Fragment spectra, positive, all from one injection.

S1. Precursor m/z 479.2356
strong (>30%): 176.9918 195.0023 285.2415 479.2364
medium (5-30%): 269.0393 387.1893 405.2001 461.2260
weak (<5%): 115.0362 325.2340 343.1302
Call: [M+Na]+ of LPG 14:0, C20H41O9P. Retention time: 1481 s.
Annotated peaks: 176.9918 C3H7NaO5P+; 195.0023 C3H9NaO6P+; 269.0393 C6H15NaO8P+; 285.2415 C17H33O3+; 325.2340 C17H34NaO4+; 387.1893 C17H33NaO6P+ (loss of C3H8O3); 405.2001 C17H35NaO7P+ (loss of C3H6O2); 461.2260 C20H39NaO8P+ (loss of H2O); 479.2364 C20H41NaO9P+ precursor

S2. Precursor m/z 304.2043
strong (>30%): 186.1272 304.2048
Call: The ion is C22H26N+. Retention time: 1244 s.
Annotated peaks: 186.1272 C13H16N+; 304.2048 C22H26N+ precursor

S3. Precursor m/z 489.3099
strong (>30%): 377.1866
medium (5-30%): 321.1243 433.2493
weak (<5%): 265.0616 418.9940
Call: C29H46O4P+; most likely C29H45O4P as [M+H]+. No structure assigned. Retention time: 1316 s.
Structure candidates for C29H45O4P [M+H]+, most likely first: bis(2,4-ditert-butylphenyl) methyl phosphate, COP(=O)(Oc1ccc(C(C)(C)C)cc1C(C)(C)C)Oc1ccc(C(C)(C)C)cc1C(C)(C)C, p=37%; other, p=63%
Annotated peaks: 321.1243 C17H22O4P+; 377.1866 C21H30O4P+; 433.2493 C25H38O4P+ (loss of C4H8)

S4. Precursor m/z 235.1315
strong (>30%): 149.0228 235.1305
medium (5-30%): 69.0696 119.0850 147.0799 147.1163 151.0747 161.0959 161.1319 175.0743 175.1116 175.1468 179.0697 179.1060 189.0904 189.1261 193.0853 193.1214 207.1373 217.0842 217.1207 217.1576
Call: The ion is C14H19O3+. Retention time: 1589 s.
Annotated peaks: 69.0696 C5H9+; 119.0850 C9H11+; 147.0799 C10H11O+ (loss of C4H8O2); 147.1163 C11H15+ (loss of C3H4O3); 149.0228 C8H5O3+ (loss of C6H14); 151.0747 C9H11O2+ (loss of C5H8O); 161.0959 C11H13O+ (loss of C3H6O2); 161.1319 C12H17+ (loss of C2H2O3); 175.0743 C11H11O2+ (loss of C3H8O); 175.1116 C12H15O+ (loss of C2H4O2); 179.0697 C10H11O3+ (loss of C4H8); 179.1060 C11H15O2+ (loss of C3H4O); 189.0904 C12H13O2+ (loss of C2H6O); 189.1261 C13H17O+ (loss of CH2O2); 193.0853 C11H13O3+ (loss of C3H6); 193.1214 C12H17O2+ (loss of C2H2O); 207.1373 C13H19O2+ (loss of CO); 217.1207 C14H17O2+ (loss of H2O); 235.1305 C14H19O3+ precursor

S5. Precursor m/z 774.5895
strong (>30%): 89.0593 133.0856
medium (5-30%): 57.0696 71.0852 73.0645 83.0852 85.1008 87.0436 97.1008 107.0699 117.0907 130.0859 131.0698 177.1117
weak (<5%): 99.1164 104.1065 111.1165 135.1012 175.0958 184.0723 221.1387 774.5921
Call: C39H84NO13+; most likely C39H80O13 as [M+NH4]+. No structure assigned. Likely class: Organooxygen compounds. Retention time: 1249 s.
Structure candidates for C39H80O13 [M+NH4]+, most likely first: CCCCCCCCCCCCCCCOCCOCCOCCOCCOCCOCCOCCOCCOCCOCCOCCOCCO, p=49%; other, p=51%
Annotated peaks: 57.0696 C4H9+; 71.0852 C5H11+; 73.0645 C4H9O+; 83.0852 C6H11+; 85.1008 C6H13+; 87.0436 C4H7O2+; 89.0593 C4H9O2+; 97.1008 C7H13+; 99.1164 C7H15+; 107.0699 C4H11O3+; 111.1165 C8H15+; 117.0907 C6H13O2+; 131.0698 C6H11O3+; 133.0856 C6H13O3+; 177.1117 C8H17O4+; 774.5921 C39H84NO13+ precursor

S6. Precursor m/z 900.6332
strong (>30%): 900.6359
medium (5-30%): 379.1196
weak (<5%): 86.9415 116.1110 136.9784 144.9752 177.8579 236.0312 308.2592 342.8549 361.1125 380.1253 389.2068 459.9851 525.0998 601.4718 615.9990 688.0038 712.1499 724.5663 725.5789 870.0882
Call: [M+Na]+ of Hex2Cer 35:0;O2, C47H91NO13. This ion alone may not settle the call. Retention time: 1343 s.
Annotated peaks: 361.1125 C15H21O10+; 379.1196 C13H24NaO11+; 724.5663 C40H79NNaO8+; 900.6359 C47H91NNaO13+ precursor

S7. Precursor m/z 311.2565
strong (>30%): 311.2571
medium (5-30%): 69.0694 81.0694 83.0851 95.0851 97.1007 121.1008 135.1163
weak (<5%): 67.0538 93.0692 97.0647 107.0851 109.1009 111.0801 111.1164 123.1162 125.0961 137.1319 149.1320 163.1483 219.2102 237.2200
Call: The ion is C19H35O3+. Likely class: Glycerolipids. Retention time: 1482 s.
Annotated peaks: 67.0538 C5H7+; 69.0694 C5H9+; 81.0694 C6H9+; 83.0851 C6H11+; 93.0692 C7H9+; 95.0851 C7H11+; 97.0647 C6H9O+; 97.1007 C7H13+; 107.0851 C8H11+; 109.1009 C8H13+; 111.0801 C7H11O+; 111.1164 C8H15+; 121.1008 C9H13+; 123.1162 C9H15+; 125.0961 C8H13O+; 135.1163 C10H15+; 137.1319 C10H17+; 149.1320 C11H17+; 163.1483 C12H19+; 219.2102 C16H27+ (loss of C3H8O3); 237.2200 C16H29O+ (loss of C3H6O2); 311.2571 C19H35O3+ precursor

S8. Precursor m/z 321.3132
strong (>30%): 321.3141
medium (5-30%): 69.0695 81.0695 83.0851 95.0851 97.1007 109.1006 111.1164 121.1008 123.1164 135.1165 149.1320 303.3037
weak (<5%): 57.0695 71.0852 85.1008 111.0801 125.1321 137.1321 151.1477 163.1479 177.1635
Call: The ion is C22H41O+. Likely class: Fatty Acyls. Retention time: 1307 s.
Annotated peaks: 57.0695 C4H9+; 69.0695 C5H9+; 71.0852 C5H11+; 81.0695 C6H9+; 83.0851 C6H11+; 85.1008 C6H13+; 95.0851 C7H11+; 97.1007 C7H13+; 109.1006 C8H13+; 111.0801 C7H11O+; 111.1164 C8H15+; 121.1008 C9H13+; 123.1164 C9H15+; 125.1321 C9H17+; 135.1165 C10H15+; 137.1321 C10H17+; 149.1320 C11H17+; 151.1477 C11H19+; 163.1479 C12H19+; 177.1635 C13H21+; 303.3037 C22H39+ (loss of H2O); 321.3141 C22H41O+ precursor

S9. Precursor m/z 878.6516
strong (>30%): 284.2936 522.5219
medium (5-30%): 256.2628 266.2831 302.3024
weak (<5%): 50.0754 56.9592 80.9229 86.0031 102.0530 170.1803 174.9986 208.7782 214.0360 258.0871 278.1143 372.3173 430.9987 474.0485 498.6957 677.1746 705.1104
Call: [M+H]+ of Hex2Cer 35:0;O2, C47H91NO13. Retention time: 1343 s.
Annotated peaks: 256.2628 C16H34NO+; 266.2831 C18H36N+; 284.2936 C18H38NO+; 522.5219 C34H68NO2+

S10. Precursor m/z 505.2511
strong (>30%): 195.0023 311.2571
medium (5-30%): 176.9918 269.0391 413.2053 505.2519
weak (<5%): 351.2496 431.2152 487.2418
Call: [M+Na]+ of LPG 16:1, C22H43O9P. Retention time: 1481 s.
Annotated peaks: 176.9918 C3H7NaO5P+; 195.0023 C3H9NaO6P+; 269.0391 C6H15NaO8P+; 311.2571 C19H35O3+; 351.2496 C19H36NaO4+; 413.2053 C19H35NaO6P+ (loss of C3H8O3); 431.2152 C19H37NaO7P+ (loss of C3H6O2); 487.2418 C22H41NaO8P+ (loss of H2O); 505.2519 C22H43NaO9P+ precursor

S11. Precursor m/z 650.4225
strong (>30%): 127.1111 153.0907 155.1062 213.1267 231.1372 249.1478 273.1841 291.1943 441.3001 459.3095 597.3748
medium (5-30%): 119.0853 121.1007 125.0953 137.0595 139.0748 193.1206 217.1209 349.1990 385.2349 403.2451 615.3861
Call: C36H60NO9+; most likely C36H56O9 as [M+NH4]+. No structure assigned. Retention time: 1242 s.
Annotated peaks: 119.0853 C9H11+; 121.1007 C9H13+; 125.0953 C8H13O+; 127.1111 C8H15O+; 137.0595 C8H9O2+; 139.0748 C8H11O2+; 153.0907 C9H13O2+; 155.1062 C9H15O2+; 193.1206 C12H17O2+; 213.1267 C15H17O+; 217.1209 C14H17O2+; 231.1372 C15H19O2+; 249.1478 C15H21O3+; 273.1841 C18H25O2+; 291.1943 C18H27O3+; 349.1990 C20H29O5+; 385.2349 C24H33O4+; 403.2451 C24H35O5+; 441.3001 C28H41O4+; 459.3095 C28H43O5+; 597.3748 C36H53O7+ (loss of 2 H2O + NH3); 615.3861 C36H55O8+ (loss of H2O + NH3)

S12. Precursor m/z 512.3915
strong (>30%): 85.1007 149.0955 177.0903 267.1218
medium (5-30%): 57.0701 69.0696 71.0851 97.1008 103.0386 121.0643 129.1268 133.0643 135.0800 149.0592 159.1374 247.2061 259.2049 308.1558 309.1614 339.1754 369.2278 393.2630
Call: C29H54NO6+; most likely C29H50O6 as [M+NH4]+. No structure assigned. Retention time: 1297 s.
Annotated peaks: 57.0701 C4H9+; 69.0696 C5H9+; 71.0851 C5H11+; 85.1007 C6H13+; 97.1008 C7H13+; 103.0386 C4H7O3+; 121.0643 C8H9O+; 129.1268 C8H17O+; 133.0643 C9H9O+; 135.0800 C9H11O+; 149.0592 C9H9O2+; 149.0955 C10H13O+; 159.1374 C9H19O2+; 177.0903 C11H13O2+; 259.2049 C18H27O+; 267.1218 C14H19O5+

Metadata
Source given for the study: environmental samples
Mass spectrometer: LTQ Orbitrap Elite
Extract: solid phase extraction, PPL 200 mg
Material: bulk seawater dissolved organic matter
Study: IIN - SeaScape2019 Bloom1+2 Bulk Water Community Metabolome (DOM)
Tags: Exometabolome, DOM, non-targeted Metabolomics, Ocean Community Metabolome
